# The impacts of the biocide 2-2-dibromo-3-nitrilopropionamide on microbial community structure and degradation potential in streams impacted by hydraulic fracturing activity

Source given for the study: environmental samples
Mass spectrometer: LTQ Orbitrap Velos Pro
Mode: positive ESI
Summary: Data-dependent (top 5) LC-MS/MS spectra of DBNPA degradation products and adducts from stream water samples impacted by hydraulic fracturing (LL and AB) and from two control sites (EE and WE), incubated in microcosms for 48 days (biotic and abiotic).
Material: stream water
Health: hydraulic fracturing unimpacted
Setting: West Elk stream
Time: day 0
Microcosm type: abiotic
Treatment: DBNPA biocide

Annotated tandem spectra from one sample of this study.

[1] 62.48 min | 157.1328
96.0808 : 2.1
112.0756 : 5.2 C6H10NO+ (loss of C2H7N)
113.1074 : 100.0 C6H13N2+ (loss of C2H4O)
114.0914 : 2.1
139.1231 : 14.6 C8H15N2+ (loss of H2O)
140.1070 : 30.8 C8H14NO+ (loss of NH3)
Result: C8H17N2O+; most likely C8H16N2O as [M+H]+. No structure assigned.

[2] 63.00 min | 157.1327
112.0757 : 3.8
113.1073 : 100.0 C6H13N2+ (loss of C2H4O)
139.1230 : 12.3 C8H15N2+ (loss of H2O)
140.1070 : 28.2 C8H14NO+ (loss of NH3)
Result: C8H17N2O+; most likely C8H16N2O as [M+H]+. No structure assigned.

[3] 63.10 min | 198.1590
66.0730 : 2.1
85.0643 : 2.2
88.1119 : 3.9
100.8901 : 2.3
111.0916 : 25.1 C6H11N2+ (loss of C4H9NO)
122.0965 : 10.4 C8H12N+ (loss of C2H8N2O)
136.0055 : 8.9
137.1071 : 4.1 C8H13N2+ (loss of C2H7NO)
139.1221 : 2.8
152.1433 : 6.8
154.1340 : 29.0 C8H16N3+ (loss of C2H4O)
158.0579 : 2.2
169.9299 : 10.7
170.1540 : 38.5
180.1496 : 100.0 C10H18N3+ (loss of H2O)
181.1340 : 4.9 C10H17N2O+ (loss of NH3)
185.8902 : 2.5
195.9458 : 4.8
Result: Ion formula C10H20N3O+; adduct and structure open.

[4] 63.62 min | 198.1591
111.0918 : 15.3 C6H11N2+ (loss of C4H9NO)
122.0965 : 14.7 C8H12N+ (loss of C2H8N2O)
136.0055 : 4.7
137.1072 : 2.1
139.1229 : 2.2
152.1434 : 3.0
154.1339 : 19.5 C8H16N3+ (loss of C2H4O)
155.1174 : 2.4
169.9300 : 6.6
170.1540 : 13.6
180.1496 : 100.0 C10H18N3+ (loss of H2O)
181.1333 : 7.9 C10H17N2O+ (loss of NH3)
195.9463 : 2.6
Result: Ion formula C10H20N3O+; adduct and structure open.
